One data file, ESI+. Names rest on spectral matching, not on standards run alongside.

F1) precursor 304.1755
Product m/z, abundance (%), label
69.0697, 5, C5H9+
79.0540, 2, 
87.0439, 8, C4H7O2+
96.0805, 6, C6H10N+
114.0911, 100, C6H12NO+
115.0751, 4, 
132.1017, 4, 
200.1278, 15, C10H18NO3+
218.1383, 12, C10H20NO4+
244.0964, 2, 
269.1015, 2, 
286.1644, 21, C14H24NO5+
304.1734, 6, precursor
Identity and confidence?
C14H26NO6+; most likely C14H25NO6 as [M+H]+. No structure assigned. Class: Fatty Acyls. It comes off at 3.9 min.

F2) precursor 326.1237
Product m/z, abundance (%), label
178.0856, 46, C10H12NO2+
206.0804, 39, C11H12NO3+
216.0649, 25, C12H10NO3+
220.0959, 50, C12H14NO3+
234.0751, 24, C12H12NO4+
234.1116, 51, C13H16NO3+
248.0910, 59, C13H14NO4+
248.1272, 33, C14H18NO3+
262.0704, 39, C13H12NO5+
266.1015, 49, C13H16NO5+
266.1378, 23, 
276.0859, 45, C14H14NO5+
280.1172, 27, C14H18NO5+
280.1537, 38, 
284.1123, 25, C13H18NO6+
291.1218, 25, 
294.0960, 55, C14H16NO6+
294.1326, 31, 
308.1120, 83, C15H18NO6+
308.1485, 51, 
309.1323, 24, 
326.1224, 100, precursor
What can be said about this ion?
Composition C15H20NO7+; not identified further. It comes off at 4.1 min.

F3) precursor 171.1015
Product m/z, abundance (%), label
55.0177, 6, C3H3O+
55.0541, 5, C4H7+
57.0334, 100, C3H5O+
67.0540, 7, C5H7+
69.0696, 6, C5H9+
79.0539, 37, C6H7+
91.0540, 6, C7H7+
93.0696, 12, C7H9+
95.0489, 6, C6H7O+
97.0645, 22, C6H9O+
107.0853, 42, C8H11+
111.0439, 10, C6H7O2+
111.0802, 13, C7H11O+
115.0539, 9, 
125.0959, 16, C8H13O+
128.0618, 35, 
129.0696, 7, 
135.0802, 10, C9H11O+
141.0696, 11, 
143.0853, 29, 
153.0908, 29, C9H13O2+
156.0932, 35, 
What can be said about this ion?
Composition C9H15O3+; not identified further. It comes off at 4.3 min.

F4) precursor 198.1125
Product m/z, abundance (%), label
55.0177, 3, 
67.0540, 3, 
81.0696, 3, 
91.0540, 7, C7H7+
93.0696, 9, C7H9+
95.0852, 14, C7H11+
96.0805, 6, C6H10N+
110.0598, 6, C6H8NO+
110.0962, 10, C7H12N+
120.0805, 19, C8H10N+
121.0645, 16, C8H9O+
123.0802, 6, C8H11O+
124.0755, 100, C7H10NO+
138.0548, 6, C7H8NO2+
138.0911, 38, C8H12NO+
148.0755, 8, C9H10NO+
149.0595, 4, C9H9O2+
152.1068, 4, 
166.0860, 54, C9H12NO2+
180.1016, 11, C10H14NO2+
180.1380, 3, 
198.1122, 37, precursor
Which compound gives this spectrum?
Composition C10H16NO3+; not identified further. It comes off at 4.1 min.

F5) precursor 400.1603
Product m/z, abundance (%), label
259.0965, 23, C15H15O4+
273.1122, 31, C16H17O4+
287.0912, 18, C16H15O5+
291.1226, 22, C16H19O5+
301.1070, 24, C17H17O5+
305.1019, 32, C16H17O6+
319.1176, 57, C17H19O6+
319.1537, 20, 
323.1123, 20, C16H19O7+
333.0970, 20, C17H17O7+
337.1281, 55, C17H21O7+
347.1124, 46, C18H19O7+
347.1489, 33, 
350.1237, 22, C17H20NO7+
351.1079, 18, 
365.1230, 100, C18H21O8+
365.1595, 42, 
368.1338, 26, C17H22NO8+
382.1489, 25, C18H24NO8+
383.1335, 72, C18H23O9+
383.1695, 18, 
400.1560, 34, precursor
What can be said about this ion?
Composition C18H26NO9+; not identified further. It comes off at 4.0 min.

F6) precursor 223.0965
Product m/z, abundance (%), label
55.0176, 4, 
79.0539, 4, 
91.0540, 3, 
93.0696, 4, C7H9+
105.0697, 2, 
107.0489, 9, C7H7O+
107.0853, 5, C8H11+
109.0646, 3, 
117.0696, 5, C9H9+
121.0282, 3, 
121.0645, 16, C8H9O+
131.0854, 3, 
135.0803, 18, C9H11O+
145.0647, 5, C10H9O+
149.0597, 100, C9H9O2+
149.0960, 3, 
163.0753, 22, C10H11O2+
177.0910, 4, C11H13O2+
181.0858, 5, C10H13O3+
191.0703, 5, C11H11O3+
205.0860, 5, C12H13O3+
223.0964, 16, precursor
What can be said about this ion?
Composition C12H15O4+; not identified further. It comes off at 4.3 min.

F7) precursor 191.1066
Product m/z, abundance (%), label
69.0333, 11, C4H5O+
79.0540, 10, C6H7+
91.0540, 31, C7H7+
93.0697, 20, C7H9+
105.0697, 26, C8H9+
107.0490, 10, C7H7O+
107.0854, 13, C8H11+
117.0697, 23, C9H9+
119.0854, 16, C9H11+
121.0646, 17, C8H9O+
121.1010, 43, C9H13+
131.0491, 9, C9H7O+
131.0854, 35, C10H11+
135.0803, 20, C9H11O+
145.0647, 16, C10H9O+
145.1011, 39, C11H13+
147.0803, 9, C10H11O+
149.0960, 100, C10H13O+
163.0754, 17, C10H11O2+
163.1117, 16, C11H15O+
173.0960, 21, C12H13O+
191.1066, 74, precursor
Identity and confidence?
Composition C12H15O2+; not identified further. It comes off at 4.0 min.

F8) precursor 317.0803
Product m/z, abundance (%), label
112.0214, 15, C5H6NS+
140.0163, 57, C6H6NOS+
142.0496, 3, 
172.0424, 41, C7H10NO2S+
197.0377, 3, 
200.0373, 100, C8H10NO3S+
211.1114, 2, 
215.1064, 2, 
225.0325, 4, C9H9N2O3S+
228.0322, 20, C9H10NO4S+
229.0638, 3, 
229.0856, 3, 
229.1222, 2, 
243.1012, 3, 
257.0587, 45, C10H13N2O4S+
257.0806, 2, 
257.1168, 3, 
271.0961, 3, 
271.1324, 3, 
285.0535, 9, C11H13N2O5S+
317.0791, 4, precursor
What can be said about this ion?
C12H17N2O6S+; most likely C12H16N2O6S as [M+H]+. No structure assigned. Class: Carboxylic acids and derivatives. It comes off at 4.2 min.
Structure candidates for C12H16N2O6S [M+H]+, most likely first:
- COC(=O)CNC(=O)C1CSC2(C(=O)OC)CCC(=O)N12 (in silico) (0.11)
- other (0.89)

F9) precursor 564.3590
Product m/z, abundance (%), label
87.0439, 8, C4H7O2+
89.0595, 100, C4H9O2+
90.0629, 17, 
131.0700, 6, C6H11O3+
133.0858, 66, C6H13O3+
134.0891, 20, 
150.1276, 4, C10H16N+
163.0755, 4, 
177.1120, 21, C8H17O4+
178.1152, 10, 
222.1414, 4, 
300.2323, 23, C20H30NO+
305.1174, 4, 
449.3169, 8, 
467.3271, 66, 
467.3625, 4, 
515.1633, 5, 
533.1324, 4, 
533.1747, 4, 
547.1906, 6, 
548.1780, 12, 
548.3364, 38, 
What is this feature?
Composition C24H54NO13+; not identified further. Class: Organooxygen compounds. It comes off at 4.0 min.

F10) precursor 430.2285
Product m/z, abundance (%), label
87.0437, 3, 
89.0594, 4, 
103.0386, 44, C4H7O3+
103.0750, 7, C5H11O2+
117.0543, 100, C5H9O3+
133.0857, 3, 
147.0648, 5, C6H11O4+
147.1013, 3, 
161.0806, 11, C7H13O4+
235.1172, 3, 
331.1173, 3, 
335.1123, 4, 
349.1278, 5, 
363.1068, 3, 
367.1379, 4, 
377.1227, 6, 
381.1177, 4, 
395.0971, 3, 
395.1332, 11, 
413.1431, 5, 
413.2014, 6, C17H33O11+
430.2252, 17, precursor
Best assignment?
C17H36NO11+; most likely C17H32O11 as [M+NH4]+. No structure assigned. Class: Carboxylic acids and derivatives. It comes off at 4.2 min.
Structure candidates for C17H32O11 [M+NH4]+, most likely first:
- COC(=O)COCCOCCOCCOCCOCCOCCOCC(=O)O (0.44)
- other (0.56)

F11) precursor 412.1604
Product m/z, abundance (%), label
85.0281, 41, C4H5O2+
113.0231, 23, C5H5O3+
185.0264, 32, 
203.0369, 56, 
303.1229, 18, C17H19O5+
331.1173, 43, C18H19O6+
334.1285, 28, C17H20NO6+
348.1447, 18, 
349.1280, 40, C18H21O7+
359.1124, 37, C19H19O7+
359.1488, 31, 
362.1239, 29, 
376.1406, 18, 
377.1231, 81, C19H21O8+
377.1592, 43, 
380.1338, 39, C18H22NO8+
394.1147, 21, 
394.1501, 60, C19H24NO8+
394.1857, 21, 
395.1341, 65, C19H23O9+
395.1695, 27, 
412.1592, 100, precursor
What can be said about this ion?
Composition C19H26NO9+; not identified further. It comes off at 4.0 min.

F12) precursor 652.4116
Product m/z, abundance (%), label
87.0439, 14, C4H7O2+
89.0595, 100, C4H9O2+
131.0702, 7, C6H11O3+
133.0858, 89, C6H13O3+
175.0964, 5, C8H15O4+
177.1120, 32, C8H17O4+
221.1381, 7, C10H21O5+
265.1643, 3, 
283.1750, 3, 
327.2010, 3, 
353.2178, 2, 
591.3580, 3, 
635.3842, 39, 
652.4113, 21, precursor
Best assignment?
C28H58O15, [M+NH4]+: HO-PEG14-OH or an isomer (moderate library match). OCCOCCOCCOCCOCCOCCOCCOCCOCCOCCOCCOCCOCCOCCO. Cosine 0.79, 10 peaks. It comes off at 4.3 min.

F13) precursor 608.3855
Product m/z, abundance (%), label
87.0438, 11, C4H7O2+
89.0595, 100, C4H9O2+
131.0701, 5, 
133.0857, 73, C6H13O3+
175.0963, 4, 
177.1119, 26, C8H17O4+
221.1381, 5, C10H21O5+
265.1641, 3, C12H25O6+
309.1905, 3, C14H29O7+
353.2162, 2, 
547.3315, 2, 
591.3574, 32, 
608.3839, 13, precursor
Which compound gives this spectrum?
Formula C26H54O14, ion [M+NH4]+. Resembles HO-PEG13-OH (C(O)COCCOCCOCCOCCOCCOCCOCCOCCOCCOCCOCCOCCO) but not peak for peak; possibly an isomer. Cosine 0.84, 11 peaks. It comes off at 4.1 min.

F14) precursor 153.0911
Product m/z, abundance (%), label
55.0177, 19, C3H3O+
57.0334, 100, C3H5O+
65.0384, 8, C5H5+
67.0540, 22, C5H7+
79.0540, 90, C6H7+
81.0696, 10, C6H9+
83.0489, 9, C5H7O+
91.0540, 29, C7H7+
93.0697, 80, C7H9+
95.0489, 49, C6H7O+
97.0645, 26, C6H9O+
105.0446, 9, 
107.0490, 43, C7H7O+
107.0854, 65, C8H11+
109.0646, 17, C7H9O+
111.0439, 17, C6H7O2+
111.0803, 29, C7H11O+
117.0697, 10, C9H9+
125.0596, 19, C7H9O2+
135.0439, 8, 
135.0803, 60, C9H11O+
153.0909, 88, precursor
What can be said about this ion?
Composition C9H13O2+; not identified further. It comes off at 4.3 min.

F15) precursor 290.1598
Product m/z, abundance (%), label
81.0697, 3, 
97.1011, 4, 
101.0596, 22, C5H9O2+
109.0647, 23, C7H9O+
111.0440, 17, C6H7O2+
121.1011, 13, C9H13+
123.0803, 9, C8H11O+
123.1167, 6, C9H15+
127.0753, 29, C7H11O2+
139.1117, 19, C9H15O+
157.1223, 6, C9H17O2+
167.1066, 16, C10H15O2+
169.0858, 100, C9H13O3+
181.1223, 4, 
185.1171, 11, C10H17O3+
191.1064, 3, 
209.1171, 3, 
227.1276, 21, C12H19O4+
237.1119, 5, C13H17O4+
255.1225, 6, C13H19O5+
273.1331, 11, C13H21O6+
290.1580, 5, precursor
Annotation?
Composition C13H24NO6+; not identified further. It comes off at 4.0 min.

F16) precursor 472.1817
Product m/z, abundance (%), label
331.1174, 22, C18H19O6+
359.1122, 23, C19H19O7+
373.1283, 24, C20H21O7+
377.1227, 28, C19H21O8+
391.1028, 18, C19H19O9+
391.1382, 37, C20H23O8+
401.1227, 19, C21H21O8+
401.1596, 15, 
405.1181, 25, C20H21O9+
409.1125, 20, C19H21O10+
409.1487, 32, C20H25O9+
419.1333, 52, C21H23O9+
419.1695, 24, 
423.1286, 21, C20H23O10+
437.1075, 36, 
437.1439, 100, C21H25O10+
437.1797, 23, 
454.1649, 17, 
454.1978, 15, 
455.1180, 18, 
455.1543, 46, C21H27O11+
472.1746, 48, 
Annotation?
C21H30NO11+; most likely C21H26O11 as [M+NH4]+. No structure assigned. It comes off at 4.1 min.

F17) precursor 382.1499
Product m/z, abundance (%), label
102.0547, 11, C4H8NO2+
276.1234, 10, C15H18NO4+
290.1030, 10, 
301.1070, 10, C17H17O5+
301.1433, 13, 
304.1180, 20, C16H18NO5+
318.1341, 13, 
319.1175, 12, C17H19O6+
322.1290, 20, 
329.1384, 10, 
332.1132, 20, C17H18NO6+
336.1442, 17, C17H22NO6+
346.1304, 11, 
346.2229, 10, 
347.1127, 23, C18H19O7+
347.1490, 26, 
350.1236, 33, C17H20NO7+
364.1393, 42, C18H22NO7+
364.1759, 18, 
365.1235, 31, C18H21O8+
365.1599, 19, 
382.1495, 100, precursor
Annotation?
Composition C18H24NO8+; not identified further. It comes off at 4.2 min.

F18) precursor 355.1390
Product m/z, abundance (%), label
164.0704, 98, 
175.0751, 72, C11H11O2+
189.0909, 80, C12H13O2+
203.0700, 65, C12H11O3+
203.1063, 79, C13H15O2+
205.0858, 60, C12H13O3+
213.0909, 57, C14H13O2+
217.0858, 91, C13H13O3+
220.0968, 58, 
231.1015, 100, C14H15O3+
245.1169, 72, C15H17O3+
249.1118, 59, C14H17O4+
259.0963, 82, C15H15O4+
277.1067, 93, C15H17O5+
281.1166, 82, 
291.1225, 68, C16H19O5+
295.0962, 59, 
295.1317, 70, 
319.1175, 72, C17H19O6+
323.1244, 78, 
337.1280, 88, C17H21O7+
337.1443, 69, 
Best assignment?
C17H23O8+; most likely C17H22O8 as [M+H]+. No structure assigned. It comes off at 4.2 min.

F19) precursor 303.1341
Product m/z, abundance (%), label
143.0852, 15, C11H11+
157.1008, 16, C12H13+
169.1008, 18, C13H13+
173.0957, 16, C12H13O+
183.0801, 17, C13H11O+
187.1115, 18, C13H15O+
197.0957, 23, C14H13O+
201.0907, 22, C13H13O2+
211.1114, 15, C15H15O+
215.0700, 15, C13H11O3+
215.1063, 24, C14H15O2+
225.0908, 16, C15H13O2+
229.0855, 20, C14H13O3+
229.1218, 17, C15H17O2+
230.1171, 15, C14H16NO2+
243.0646, 15, C14H11O4+
243.1012, 31, C15H15O3+
243.1377, 15, 
257.0803, 16, C15H13O4+
257.1168, 27, 
285.1118, 22, 
303.1337, 100, precursor
What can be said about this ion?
Ion formula probably C16H19N2O4+. It comes off at 4.2 min.

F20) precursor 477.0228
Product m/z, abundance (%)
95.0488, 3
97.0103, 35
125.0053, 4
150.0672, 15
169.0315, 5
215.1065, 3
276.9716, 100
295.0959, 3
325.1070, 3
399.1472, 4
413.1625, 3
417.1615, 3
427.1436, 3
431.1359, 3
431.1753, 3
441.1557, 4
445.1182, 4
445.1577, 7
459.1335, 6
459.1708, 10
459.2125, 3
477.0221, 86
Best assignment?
Unknown. It comes off at 4.3 min.

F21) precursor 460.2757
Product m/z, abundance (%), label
89.0594, 33, C4H9O2+
117.0543, 100, C5H9O3+
133.0857, 28, C6H13O3+
161.0806, 13, C7H13O4+
177.1118, 8, C8H17O4+
329.1020, 3, 
347.1122, 4, 
361.1281, 3, 
365.1229, 3, 
375.1077, 3, 
379.1015, 3, 
379.1385, 4, 
393.1177, 4, 
397.1138, 3, 
397.1490, 4, 
407.1335, 7, 
407.1695, 4, 
425.1065, 5, 
425.1431, 9, 
442.1586, 3, 
443.2487, 21, C19H39O11+
460.2721, 12, precursor
Best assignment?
C19H42NO11+; most likely C19H38O11 as [M+NH4]+. No structure assigned. Class: Carboxylic acids and derivatives. It comes off at 4.2 min.
Structure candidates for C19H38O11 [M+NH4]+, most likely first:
- COC(=O)COCCOCCOCCOCCOCCOCCOCCOCCO (0.23)
- O=C(O)CCOCCOCCOCCOCCOCCOCCOCCOCCO (0.07)
- other (0.70)

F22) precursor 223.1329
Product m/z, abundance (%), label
81.0696, 24, C6H9+
93.0697, 22, C7H9+
95.0489, 21, C6H7O+
97.0645, 38, C6H9O+
107.0853, 28, C8H11+
109.0646, 85, C7H9O+
119.0853, 21, C9H11+
121.0646, 24, C8H9O+
121.1010, 23, C9H13+
123.0802, 17, C8H11O+
135.0803, 40, C9H11O+
135.1166, 39, C10H15+
145.1010, 28, C11H13+
149.0596, 62, C9H9O2+
149.0959, 18, C10H13O+
159.1167, 33, C12H15+
163.0752, 47, C10H11O2+
163.1116, 61, C11H15O+
177.0908, 22, C11H13O2+
177.1273, 38, C12H17O+
205.1222, 51, C13H17O2+
223.1327, 100, precursor
Which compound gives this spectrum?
Composition C13H19O3+; not identified further. It comes off at 4.2 min.

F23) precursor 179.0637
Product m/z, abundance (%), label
79.0539, 2, C6H7+
91.0539, 6, C7H7+
93.0697, 1, C7H9+
95.0489, 2, 
105.0696, 7, C8H9+
107.0853, 1, C8H11+
109.0646, 2, 
119.0489, 2, 
119.0852, 5, C9H11+
121.0645, 1, 
123.0802, 2, 
133.0645, 3, 
133.1009, 4, 
135.0134, 2, C7H5NS+•
136.0213, 13, C7H6NS+
137.0594, 2, 
137.0958, 1, 
151.0751, 2, 
161.0595, 2, 
161.0959, 2, 
164.0400, 19, C8H8N2S+•
179.0635, 100, precursor
What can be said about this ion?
C9H11N2S+; most likely C9H10N2S as [M+H]+. No structure assigned. It comes off at 4.2 min.
Structure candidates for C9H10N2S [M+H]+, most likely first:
- N,N-dimethyl-1,3-benzothiazol-2-amine, CN(C)c1nc2ccccc2s1 (0.27)
- other (0.73)

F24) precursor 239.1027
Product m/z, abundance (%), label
105.0698, 1, 
109.0646, 1, 
119.0854, 1, 
121.0759, 2, C7H9N2+
133.0647, 1, 
133.0759, 9, C8H9N2+
134.0837, 5, C8H10N2+•
137.0595, 1, 
145.0759, 2, C9H9N2+
147.0551, 5, C8H7N2O+
151.0752, 1, 
161.0708, 39, C9H9N2O+
179.0704, 2, C10H11O3+
179.0814, 14, C9H11N2O2+
180.0892, 12, C9H12N2O2+•
189.0657, 5, C10H9N2O2+
193.0860, 1, 
193.0971, 8, C10H13N2O2+
194.1049, 5, C10H14N2O2+•
207.0763, 10, C10H11N2O3+
221.0920, 9, C11H13N2O3+
239.1026, 100, precursor
Annotation?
Composition C11H15N2O4+; not identified further. It comes off at 4.0 min.

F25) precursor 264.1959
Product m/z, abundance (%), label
58.0650, 13, C3H8N+
69.0696, 5, C5H9+
91.0540, 93, C7H7+
129.0907, 3, 
172.1329, 35, C9H18NO2+
204.0650, 2, 
204.1015, 3, 
218.1171, 2, 
232.0966, 3, 
246.1125, 2, 
264.1956, 100, precursor
Best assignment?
C16H26NO2+; most likely C16H26NO2 as [M]+. No structure assigned. It comes off at 4.1 min.
Structure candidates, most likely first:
- COC(=O)CCCCC[N+](C)(C)Cc1ccccc1 as [M]+ (in silico) (0.21)
- methyl 6-[benzyl(ethyl)amino]hexanoate, CCN(CCCCCC(=O)OC)Cc1ccccc1 as [M+H]+ (0.09)
- other (0.70)

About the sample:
Acquired on: Orbitrap Fusion Lumos
Preparation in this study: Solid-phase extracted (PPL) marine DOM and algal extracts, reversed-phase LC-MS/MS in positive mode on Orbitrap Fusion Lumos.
Sample metadata: method: positive mode, MS2, Orbitrap Fusion Lumos; material: marine dissolved organic matter
Dataset: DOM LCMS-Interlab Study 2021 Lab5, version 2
